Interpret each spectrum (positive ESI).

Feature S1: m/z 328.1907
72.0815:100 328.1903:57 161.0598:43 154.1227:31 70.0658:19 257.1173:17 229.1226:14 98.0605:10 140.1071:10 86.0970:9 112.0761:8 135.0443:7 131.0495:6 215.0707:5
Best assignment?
Composition C20H26NO3+; not identified further. It comes off at 4.1 min.
Fragment ions: 328.1903 precursor; 257.1173 C16H17O3+ (loss of C4H9N); 229.1226 C15H17O2+ (loss of C5H9NO); 215.0707 C13H11O3+ (loss of C7H15N); 161.0598 C10H9O2+ (loss of C10H17NO); 154.1227 C9H16NO+ (loss of C11H10O2); 140.1071 C8H14NO+ (loss of C12H12O2); 135.0443 C8H7O2+ (loss of C12H19NO); 131.0495 C9H7O+ (loss of C11H19NO2); 112.0761 C6H10NO+; 98.0605 C5H8NO+; 86.0970 C5H12N+; 72.0815 C4H10N+; 70.0658 C4H8N+

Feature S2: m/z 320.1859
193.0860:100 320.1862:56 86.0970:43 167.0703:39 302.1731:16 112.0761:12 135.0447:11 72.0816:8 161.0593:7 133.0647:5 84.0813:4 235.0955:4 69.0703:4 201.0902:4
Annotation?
Likely formula C18H25NO4 ([M+H]+, ion C18H26NO4+). It comes off at 3.9 min.
Fragment ions: 320.1862 precursor; 193.0860 C11H13O3+ (loss of C7H13NO); 167.0703 C9H11O3+ (loss of C9H15NO); 161.0593 C10H9O2+ (loss of C8H17NO2); 135.0447 C8H7O2+ (loss of C10H19NO2); 133.0647 C9H9O+ (loss of C9H17NO3); 112.0761 C6H10NO+; 86.0970 C5H12N+; 84.0813 C5H10N+; 72.0816 C4H10N+

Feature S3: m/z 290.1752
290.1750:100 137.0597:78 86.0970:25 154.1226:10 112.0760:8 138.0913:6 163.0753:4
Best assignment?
Composition C17H24NO3+; not identified further. It comes off at 3.8 min.
Fragment ions: 290.1750 precursor; 163.0753 C10H11O2+ (loss of C7H13NO); 154.1226 C9H16NO+ (loss of C8H8O2); 138.0913 C8H12NO+ (loss of C9H12O2); 137.0597 C8H9O2+ (loss of C9H15NO); 112.0760 C6H10NO+ (loss of C11H14O2); 86.0970 C5H12N+

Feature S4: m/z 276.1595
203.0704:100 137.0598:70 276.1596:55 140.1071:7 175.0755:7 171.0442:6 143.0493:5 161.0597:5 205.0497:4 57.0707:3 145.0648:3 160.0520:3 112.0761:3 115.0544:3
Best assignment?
Composition C16H22NO3+; not identified further. It comes off at 3.9 min.
Fragment ions: 276.1596 precursor; 203.0704 C12H11O3+ (loss of C4H11N); 175.0755 C11H11O2+ (loss of C5H11NO); 161.0597 C10H9O2+ (loss of C6H13NO); 143.0493 C10H7O+ (loss of C6H15NO2); 140.1071 C8H14NO+ (loss of C8H8O2); 137.0598 C8H9O2+ (loss of C8H13NO)

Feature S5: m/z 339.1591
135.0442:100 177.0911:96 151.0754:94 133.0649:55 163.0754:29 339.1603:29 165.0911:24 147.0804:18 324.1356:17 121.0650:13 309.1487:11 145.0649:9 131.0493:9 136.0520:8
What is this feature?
Composition C21H23O4+; not identified further. It comes off at 3.9 min.
Fragment ions: 339.1603 precursor; 324.1356 C20H20O4+•; 309.1487 C20H21O3+ (loss of CH2O); 177.0911 C11H13O2+ (loss of C10H10O2); 165.0911 C10H13O2+ (loss of C11H10O2); 163.0754 C10H11O2+ (loss of C11H12O2); 151.0754 C9H11O2+ (loss of C12H12O2); 147.0804 C10H11O+ (loss of C11H12O3); 145.0649 C10H9O+ (loss of C11H14O3); 135.0442 C8H7O2+; 133.0649 C9H9O+; 131.0493 C9H7O+; 121.0650 C8H9O+

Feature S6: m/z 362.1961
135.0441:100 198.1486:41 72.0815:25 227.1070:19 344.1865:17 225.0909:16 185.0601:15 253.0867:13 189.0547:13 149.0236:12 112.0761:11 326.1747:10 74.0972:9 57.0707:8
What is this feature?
Likely formula C20H27NO5 ([M+H]+, ion C20H28NO5+). Likely class: Benzodioxoles. It comes off at 3.8 min.
Structure candidates for C20H27NO5 [M+H]+, most likely first: CC(C)CNC(=O)C=CCCCC(O)C1OC1c1ccc2c(c1)OCO2 (in silico) 0.14; CC(C)CNC(=O)C=CC=CCCC(O)C(O)c1ccc2c(c1)OCO2 (in silico) 0.05; other 0.81
Fragment ions: 344.1865 C20H26NO4+ (loss of H2O); 326.1747 C20H24NO3+ (loss of 2 H2O); 227.1070 C15H15O2+ (loss of C5H13NO3); 198.1486 C11H20NO2+ (loss of C9H8O3); 189.0547 C11H9O3+ (loss of C9H19NO2); 185.0601 C12H9O2+ (loss of C8H19NO3); 149.0236 C8H5O3+; 135.0441 C8H7O2+; 112.0761 C6H10NO+; 74.0972 C4H12N+; 72.0815 C4H10N+; 57.0707 C4H9+

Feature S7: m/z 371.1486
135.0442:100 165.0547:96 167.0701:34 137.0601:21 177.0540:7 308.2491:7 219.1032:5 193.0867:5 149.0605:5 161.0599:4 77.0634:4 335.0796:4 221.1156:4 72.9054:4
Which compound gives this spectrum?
Composition C21H23O6+; not identified further. It comes off at 3.8 min.
Structure candidates for C21H22O6 [M+H]+, most likely first: Planinin, COc1ccc(C2OCC3C(c4ccc5c(c4)OCO5)OCC23)cc1OC 0.30; other 0.70
Fragment ions: 193.0867 C11H13O3+ (loss of C10H10O3); 167.0701 C9H11O3+; 165.0547 C9H9O3+; 161.0599 C10H9O2+; 149.0605 C9H9O2+; 137.0601 C8H9O2+; 135.0442 C8H7O2+

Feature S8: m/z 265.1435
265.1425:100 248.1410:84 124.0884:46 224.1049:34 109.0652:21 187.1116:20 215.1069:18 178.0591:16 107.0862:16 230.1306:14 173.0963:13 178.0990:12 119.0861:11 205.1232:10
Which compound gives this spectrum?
Composition C15H21O4+; not identified further. It comes off at 3.8 min.
Fragment ions: 265.1425 precursor; 248.1410 C15H20O3+•; 230.1306 C15H18O2+•; 224.1049 C12H16O4+•; 215.1069 C14H15O2+ (loss of CH6O2); 205.1232 C13H17O2+ (loss of C2H4O2); 187.1116 C13H15O+ (loss of C2H6O3); 178.0990 C11H14O2+•; 173.0963 C12H13O+ (loss of C3H8O3); 119.0861 C9H11+ (loss of C6H10O4); 109.0652 C7H9O+ (loss of C8H12O3); 107.0862 C8H11+ (loss of C7H10O4)

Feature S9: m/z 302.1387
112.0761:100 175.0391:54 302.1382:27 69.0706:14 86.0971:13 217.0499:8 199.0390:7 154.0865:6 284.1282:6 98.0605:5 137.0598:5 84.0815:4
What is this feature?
Likely formula C17H19NO4 ([M+H]+, ion C17H20NO4+). It comes off at 4.1 min.
Fragment ions: 302.1382 precursor; 284.1282 C17H18NO3+ (loss of H2O); 217.0499 C12H9O4+ (loss of C5H11N); 199.0390 C12H7O3+ (loss of C5H13NO); 175.0391 C10H7O3+ (loss of C7H13NO); 154.0865 C8H12NO2+ (loss of C9H8O2); 137.0598 C8H9O2+ (loss of C9H11NO2); 112.0761 C6H10NO+ (loss of C11H10O3); 98.0605 C5H8NO+; 86.0971 C5H12N+; 84.0815 C5H10N+; 69.0706 C5H9+

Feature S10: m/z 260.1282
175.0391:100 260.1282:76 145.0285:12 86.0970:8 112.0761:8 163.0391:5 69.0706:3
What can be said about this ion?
Neutral formula C15H17NO3 ([M+H]+); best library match Ilepcimide, SMILES O=C(C=Cc1ccc2c(c1)OCO2)N1CCCCC1. It comes off at 4.1 min.
Fragment ions: 260.1282 precursor; 175.0391 C10H7O3+ (*C(=O)C=Cc1ccc2c(c1)OCO2); 163.0391 C9H7O3+ caffeoyl acylium; 145.0285 C9H5O2+ (loss of C6H13NO); 112.0761 C6H10NO+ (*C(=O)N1CCCCC1); 86.0970 C5H12N+ (*N1CCCCC1); 69.0706 C5H9+ (loss of C10H9NO3)

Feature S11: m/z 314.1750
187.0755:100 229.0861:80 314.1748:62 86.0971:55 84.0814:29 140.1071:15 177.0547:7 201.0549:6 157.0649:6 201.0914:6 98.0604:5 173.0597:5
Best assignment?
Composition C19H24NO3+; not identified further. Likely class: Benzodioxoles. It comes off at 4.1 min.
Fragment ions: 314.1748 precursor; 229.0861 C14H13O3+ (loss of C5H11N); 201.0914 C13H13O2+ (loss of C6H11NO); 201.0549 C12H9O3+ (loss of C7H15N); 187.0755 C12H11O2+ (loss of C7H13NO); 177.0547 C10H9O3+ (loss of C9H15N); 173.0597 C11H9O2+ (loss of C8H15NO); 157.0649 C11H9O+ (loss of C8H15NO2); 140.1071 C8H14NO+ (loss of C11H10O2); 98.0604 C5H8NO+; 86.0971 C5H12N+; 84.0814 C5H10N+

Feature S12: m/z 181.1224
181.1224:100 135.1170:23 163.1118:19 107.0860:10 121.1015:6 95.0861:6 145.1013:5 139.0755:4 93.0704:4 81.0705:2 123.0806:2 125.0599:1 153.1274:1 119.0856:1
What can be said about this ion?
Dihydroactinidiolide, C11H16O2, [M+H]+, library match (level 2). SMILES CC1(C)CCCC2(C)OC(=O)C=C12. It comes off at 3.9 min.
Fragment ions: 181.1224 precursor; 163.1118 C11H15O+ (loss of H2O); 153.1274 C10H17O+ (loss of CO); 145.1013 C11H13+ (loss of 2 H2O); 139.0755 C8H11O2+ (loss of C3H6); 135.1170 C10H15+ (loss of CH2O2); 125.0599 C7H9O2+ (loss of C4H8); 123.0806 C8H11O+ (loss of C3H6O); 121.1015 C9H13+ (loss of C2H4O2); 119.0856 C9H11+ (loss of C2H6O2); 107.0860 C8H11+ (loss of C3H6O2); 95.0861 C7H11+ (loss of C4H6O2); 93.0704 C7H9+ (loss of C4H8O2); 81.0705 C6H9+ (loss of C5H8O2)

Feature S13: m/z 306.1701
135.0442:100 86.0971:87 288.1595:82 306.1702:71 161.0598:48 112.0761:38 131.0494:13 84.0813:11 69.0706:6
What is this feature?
Likely formula C17H23NO4 ([M+H]+, ion C17H24NO4+). Likely class: Benzodioxoles. It comes off at 4.0 min.
Fragment ions: 306.1702 precursor; 288.1595 C17H22NO3+ (loss of H2O); 161.0598 C10H9O2+ (loss of C7H15NO2); 135.0442 C8H7O2+ (loss of C9H17NO2); 131.0494 C9H7O+ (loss of C8H17NO3); 112.0761 C6H10NO+ (loss of C11H14O3); 86.0971 C5H12N+; 84.0813 C5H10N+; 69.0706 C5H9+

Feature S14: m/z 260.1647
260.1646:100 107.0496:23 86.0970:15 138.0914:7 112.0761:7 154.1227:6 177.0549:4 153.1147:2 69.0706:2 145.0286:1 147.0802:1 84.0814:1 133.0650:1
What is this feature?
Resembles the [M+H]+ spectrum of Piperanine (O=C(C=CCCc1ccc2c(c1)OCO2)N1CCCCC1, m/z 288.1594); the precursor differs by -CO. 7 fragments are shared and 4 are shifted. So [M+H]+ of C16H21NO2. The link is tentative. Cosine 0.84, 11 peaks. It comes off at 3.8 min.
Fragment ions: 260.1646 precursor; 147.0802 C10H11O+ (loss of C6H11NO); 138.0914 C8H12NO+ (loss of C8H10O); 133.0650 C9H9O+ (loss of C7H13NO); 112.0761 C6H10NO+ (loss of C10H12O); 107.0496 C7H7O+ (loss of C9H15NO); 86.0970 C5H12N+ (loss of C11H10O2); 84.0814 C5H10N+ (loss of C11H12O2); 69.0706 C5H9+ (loss of C11H13NO2)

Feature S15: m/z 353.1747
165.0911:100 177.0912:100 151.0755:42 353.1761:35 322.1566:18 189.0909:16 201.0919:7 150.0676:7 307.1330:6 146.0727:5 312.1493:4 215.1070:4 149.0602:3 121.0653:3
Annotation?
Best ion formula, uncertain: C22H25O4+. It comes off at 4.0 min.
Fragment ions: 353.1761 precursor; 322.1566 C21H22O3+•; 307.1330 C20H19O3+ (loss of C2H6O); 215.1070 C14H15O2+ (loss of C8H10O2); 201.0919 C13H13O2+ (loss of C9H12O2); 189.0909 C12H13O2+ (loss of C10H12O2); 177.0912 C11H13O2+ (loss of C11H12O2); 165.0911 C10H13O2+ (loss of C12H12O2); 151.0755 C9H11O2+

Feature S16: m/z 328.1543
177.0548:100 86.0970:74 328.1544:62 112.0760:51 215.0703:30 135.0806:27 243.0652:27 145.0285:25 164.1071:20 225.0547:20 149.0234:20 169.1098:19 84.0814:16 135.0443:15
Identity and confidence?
Composition C19H22NO4+; not identified further. Likely class: Benzodioxoles. It comes off at 3.9 min.
Fragment ions: 328.1544 precursor; 243.0652 C14H11O4+ (loss of C5H11N); 225.0547 C14H9O3+ (loss of C5H13NO); 215.0703 C13H11O3+ (loss of C6H11NO); 177.0548 C10H9O3+ (loss of C9H13NO); 164.1071 C10H14NO+ (loss of C9H8O3); 149.0234 C8H5O3+ (loss of C11H17NO); 145.0285 C9H5O2+ (loss of C10H17NO2); 135.0806 C9H11O+ (loss of C10H11NO3); 135.0443 C8H7O2+ (loss of C11H15NO2); 112.0760 C6H10NO+; 86.0970 C5H12N+; 84.0814 C5H10N+

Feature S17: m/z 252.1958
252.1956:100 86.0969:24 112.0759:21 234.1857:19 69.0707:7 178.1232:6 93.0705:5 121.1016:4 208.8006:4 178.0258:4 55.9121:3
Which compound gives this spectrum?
Composition C15H26NO2+; not identified further. It comes off at 3.9 min.
Fragment ions: 252.1956 precursor; 234.1857 C15H24NO+ (loss of H2O); 178.1232 C11H16NO+ (loss of C4H10O); 121.1016 C9H13+ (loss of C6H13NO2); 112.0759 C6H10NO+ (loss of C9H16O); 93.0705 C7H9+ (loss of C8H17NO2); 86.0969 C5H12N+ (loss of C10H14O2); 69.0707 C5H9+ (loss of C10H17NO2)

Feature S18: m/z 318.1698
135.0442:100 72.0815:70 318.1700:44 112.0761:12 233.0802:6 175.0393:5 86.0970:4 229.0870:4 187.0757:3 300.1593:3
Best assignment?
Composition C18H24NO4+; not identified further. It comes off at 4.0 min.
Fragment ions: 318.1700 precursor; 175.0393 C10H7O3+ (loss of C8H17NO); 135.0442 C8H7O2+ (loss of C10H17NO2); 112.0761 C6H10NO+; 72.0815 C4H10N+

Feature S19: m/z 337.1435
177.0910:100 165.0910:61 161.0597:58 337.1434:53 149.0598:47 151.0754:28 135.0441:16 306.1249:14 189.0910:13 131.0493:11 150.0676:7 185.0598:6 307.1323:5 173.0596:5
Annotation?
Composition C21H21O4+; not identified further. It comes off at 4.2 min.
Fragment ions: 337.1434 precursor; 306.1249 C20H18O3+•; 189.0910 C12H13O2+ (loss of C9H8O2); 185.0598 C12H9O2+ (loss of C9H12O2); 177.0910 C11H13O2+ (loss of C10H8O2); 173.0596 C11H9O2+ (loss of C10H12O2); 165.0910 C10H13O2+ (loss of C11H8O2); 161.0597 C10H9O2+ (loss of C11H12O2); 151.0754 C9H11O2+ (loss of C12H10O2); 149.0598 C9H9O2+ (loss of C12H12O2); 135.0441 C8H7O2+; 131.0493 C9H7O+

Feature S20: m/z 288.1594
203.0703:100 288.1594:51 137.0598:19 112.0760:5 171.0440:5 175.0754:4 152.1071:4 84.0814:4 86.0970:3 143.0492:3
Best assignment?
Composition C17H22NO3+; not identified further. It comes off at 4.0 min.
Fragment ions: 288.1594 precursor; 203.0703 C12H11O3+ (loss of C5H11N); 175.0754 C11H11O2+ (loss of C6H11NO); 171.0440 C11H7O2+ (loss of C6H15NO); 152.1071 C9H14NO+ (loss of C8H8O2); 137.0598 C8H9O2+ (loss of C9H13NO); 112.0760 C6H10NO+ (loss of C11H12O2)

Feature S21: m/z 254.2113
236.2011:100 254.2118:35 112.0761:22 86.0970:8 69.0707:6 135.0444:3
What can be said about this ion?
Composition C15H28NO2+; not identified further. It comes off at 4.1 min.
Fragment ions: 254.2118 precursor; 236.2011 C15H26NO+ (loss of H2O); 112.0761 C6H10NO+ (loss of C9H18O); 86.0970 C5H12N+ (loss of C10H16O2); 69.0707 C5H9+ (loss of C10H19NO2)

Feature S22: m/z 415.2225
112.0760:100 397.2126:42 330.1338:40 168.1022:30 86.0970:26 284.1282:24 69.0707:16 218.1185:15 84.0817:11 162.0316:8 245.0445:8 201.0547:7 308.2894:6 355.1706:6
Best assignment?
Likely formula C23H30N2O5 ([M+H]+, ion C23H31N2O5+). Likely class: Benzodioxoles. It comes off at 4.0 min.
Fragment ions: 397.2126 C23H29N2O4+ (loss of H2O); 330.1338 C18H20NO5+ (loss of C5H11N); 284.1282 C17H18NO3+ (loss of C6H13NO2); 245.0445 C13H9O5+ (loss of C10H22N2); 218.1185 C13H16NO2+ (loss of C10H15NO3); 201.0547 C12H9O3+; 168.1022 C9H14NO2+; 112.0760 C6H10NO+; 86.0970 C5H12N+; 84.0817 C5H10N+; 69.0707 C5H9+

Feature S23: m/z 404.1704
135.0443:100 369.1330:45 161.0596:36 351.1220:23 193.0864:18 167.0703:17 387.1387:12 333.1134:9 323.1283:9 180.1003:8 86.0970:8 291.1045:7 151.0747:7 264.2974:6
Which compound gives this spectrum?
Likely formula C21H22O7 ([M+NH4]+, ion C21H26NO7+). Likely class: Furanoid lignans. It comes off at 4.1 min.
Fragment ions: 369.1330 C21H21O6+ (loss of H2O + NH3); 333.1134 C21H17O4+ (loss of H9NO3); 323.1283 C20H19O4+ (loss of CH7NO3); 193.0864 C11H13O3+; 167.0703 C9H11O3+; 161.0596 C10H9O2+; 151.0747 C9H11O2+; 135.0443 C8H7O2+

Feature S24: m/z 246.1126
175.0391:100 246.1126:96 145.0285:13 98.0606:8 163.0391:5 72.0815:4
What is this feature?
Composition C14H16NO3+; not identified further. It comes off at 3.8 min.
Fragment ions: 246.1126 precursor; 175.0391 C10H7O3+ (loss of C4H9N); 163.0391 C9H7O3+ (loss of C5H9N); 145.0285 C9H5O2+ (loss of C5H11NO); 98.0606 C5H8NO+ (loss of C9H8O2); 72.0815 C4H10N+ (loss of C10H6O3)

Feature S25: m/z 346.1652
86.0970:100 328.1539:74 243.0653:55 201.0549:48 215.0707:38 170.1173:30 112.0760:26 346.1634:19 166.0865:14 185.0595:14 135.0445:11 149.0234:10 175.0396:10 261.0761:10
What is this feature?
Likely formula C19H23NO5 ([M+H]+, ion C19H24NO5+). It comes off at 3.9 min.
Structure candidates for C19H23NO5 [M+H]+, most likely first: O=C(C=CC(O)C(O)C=Cc1ccc2c(c1)OCO2)N1CCCCC1 (in silico) 0.19; other 0.81
Fragment ions: 346.1634 precursor; 328.1539 C19H22NO4+ (loss of H2O); 261.0761 C14H13O5+ (loss of C5H11N); 243.0653 C14H11O4+ (loss of C5H13NO); 215.0707 C13H11O3+ (loss of C6H13NO2); 201.0549 C12H9O3+ (loss of C7H15NO2); 185.0595 C12H9O2+ (loss of C7H15NO3); 175.0396 C10H7O3+ (loss of C9H17NO2); 170.1173 C9H16NO2+ (loss of C10H8O3); 166.0865 C9H12NO2+ (loss of C10H12O3); 149.0234 C8H5O3+ (loss of C11H19NO2); 135.0445 C8H7O2+; 112.0760 C6H10NO+; 86.0970 C5H12N+

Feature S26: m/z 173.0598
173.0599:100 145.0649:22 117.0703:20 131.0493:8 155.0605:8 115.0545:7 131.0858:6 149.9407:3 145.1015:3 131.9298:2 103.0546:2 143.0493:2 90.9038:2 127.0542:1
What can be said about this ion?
Composition C11H9O2+; not identified further. It comes off at 3.9 min.
Fragment ions: 173.0599 precursor; 145.0649 C10H9O+ (loss of CO); 143.0493 C10H7O+ (loss of CH2O); 131.0493 C9H7O+ (loss of C2H2O); 127.0542 C10H7+ (loss of CH2O2); 117.0703 C9H9+ (loss of C2O2); 115.0545 C9H7+ (loss of C2H2O2); 103.0546 C8H7+ (loss of C3H2O2)

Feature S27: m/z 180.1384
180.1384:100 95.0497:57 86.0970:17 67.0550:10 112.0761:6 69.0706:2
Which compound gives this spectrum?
Composition C11H18NO+; not identified further. It comes off at 3.8 min.
Fragment ions: 180.1384 precursor; 112.0761 C6H10NO+ (loss of C5H8); 95.0497 C6H7O+ (loss of C5H11N); 86.0970 C5H12N+ (loss of C6H6O); 67.0550 C5H7+ (loss of C6H11NO)

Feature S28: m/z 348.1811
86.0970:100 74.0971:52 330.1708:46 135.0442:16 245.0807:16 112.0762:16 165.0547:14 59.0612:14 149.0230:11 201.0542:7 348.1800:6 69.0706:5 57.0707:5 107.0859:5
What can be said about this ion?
Best ion formula, uncertain: C19H26NO5+. It comes off at 3.9 min.
Fragment ions: 348.1800 precursor; 330.1708 C19H24NO4+ (loss of H2O); 245.0807 C14H13O4+ (loss of C5H13NO); 201.0542 C12H9O3+ (loss of C7H17NO2); 165.0547 C9H9O3+ (loss of C10H17NO2); 149.0230 C8H5O3+ (loss of C11H21NO2); 135.0442 C8H7O2+; 112.0762 C6H10NO+; 107.0859 C8H11+; 86.0970 C5H12N+; 74.0971 C4H12N+; 69.0706 C5H9+; 57.0707 C4H9+

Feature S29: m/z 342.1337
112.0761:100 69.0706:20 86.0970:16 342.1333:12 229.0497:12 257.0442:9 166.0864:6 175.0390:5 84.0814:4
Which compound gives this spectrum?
Composition C19H20NO5+; not identified further. It comes off at 4.0 min.
Fragment ions: 342.1333 precursor; 257.0442 C14H9O5+ (loss of C5H11N); 229.0497 C13H9O4+ (loss of C6H11NO); 175.0390 C10H7O3+ (loss of C9H13NO2); 166.0864 C9H12NO2+ (loss of C10H8O3); 112.0761 C6H10NO+; 86.0970 C5H12N+; 84.0814 C5H10N+; 69.0706 C5H9+

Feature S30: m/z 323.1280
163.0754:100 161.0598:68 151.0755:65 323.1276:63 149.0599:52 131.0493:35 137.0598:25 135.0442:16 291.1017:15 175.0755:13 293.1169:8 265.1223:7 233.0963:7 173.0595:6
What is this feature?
Composition C20H19O4+; not identified further. It comes off at 3.8 min.
Fragment ions: 323.1276 precursor; 293.1169 C19H17O3+ (loss of CH2O); 291.1017 C19H15O3+ (loss of CH4O); 265.1223 C18H17O2+ (loss of C2H2O2); 233.0963 C17H13O+ (loss of C3H6O3); 175.0755 C11H11O2+ (loss of C9H8O2); 173.0595 C11H9O2+ (loss of C9H10O2); 163.0754 C10H11O2+ (loss of C10H8O2); 161.0598 C10H9O2+ (loss of C10H10O2); 151.0755 C9H11O2+ (loss of C11H8O2); 149.0599 C9H9O2+ (loss of C11H10O2); 137.0598 C8H9O2+ (loss of C12H10O2); 135.0442 C8H7O2+ (loss of C12H12O2); 131.0493 C9H7O+ (loss of C11H12O3)

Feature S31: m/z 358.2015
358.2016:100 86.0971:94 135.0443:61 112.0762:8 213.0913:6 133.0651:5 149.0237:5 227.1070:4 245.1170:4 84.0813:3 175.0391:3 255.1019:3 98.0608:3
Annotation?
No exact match. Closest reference: piperettine, O=C(CCCCC=Cc1ccc2c(c1)OCO2)N1CCCCC1 ([M+H]+ 316.1907), shifted by +42.0106 (+C2H2O). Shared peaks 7, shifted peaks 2. Formula C21H27NO4, [M+H]+. Treat the relationship as a lead only. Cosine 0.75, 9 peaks. It comes off at 3.8 min.
Fragment ions: 358.2016 precursor; 255.1019 C16H15O3+ (loss of C5H13NO); 245.1170 C15H17O3+ (loss of C6H11NO); 213.0913 C14H13O2+ (loss of C7H15NO2); 135.0443 C8H7O2+; 112.0762 C6H10NO+; 86.0971 C5H12N+; 84.0813 C5H10N+

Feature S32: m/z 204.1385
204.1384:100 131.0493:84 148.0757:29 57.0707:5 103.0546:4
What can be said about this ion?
Likely formula C13H17NO ([M+H]+, ion C13H18NO+). It comes off at 4.1 min.
Structure candidates for C13H17NO [M+H]+, most likely first: CC(C)CNC(=O)C=Cc1ccccc1 0.35; N-butyl-3-phenylprop-2-enamide, CCCCNC(=O)C=Cc1ccccc1 0.08; other 0.57
Fragment ions: 204.1384 precursor; 148.0757 C9H10NO+ (loss of C4H8); 131.0493 C9H7O+ (loss of C4H11N); 103.0546 C8H7+ (loss of C5H11NO); 57.0707 C4H9+ (loss of C9H9NO)

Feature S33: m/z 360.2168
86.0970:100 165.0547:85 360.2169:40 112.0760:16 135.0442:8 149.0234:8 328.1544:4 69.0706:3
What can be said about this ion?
Composition C21H30NO4+; not identified further. It comes off at 3.9 min.
Fragment ions: 360.2169 precursor; 165.0547 C9H9O3+ (loss of C12H21NO); 149.0234 C8H5O3+; 135.0442 C8H7O2+; 112.0760 C6H10NO+; 86.0970 C5H12N+

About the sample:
Study organism: Homo sapiens
Acquired on: Q Exactive
Study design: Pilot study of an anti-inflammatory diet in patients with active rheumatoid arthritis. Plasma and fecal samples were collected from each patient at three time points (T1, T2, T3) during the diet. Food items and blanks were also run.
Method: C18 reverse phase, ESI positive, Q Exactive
Extract: methanol-water (1:1)
Title: Pilot Anti-inflammatory Diet in Rheumatoid Arthritis Patients with Active Disease
Accession: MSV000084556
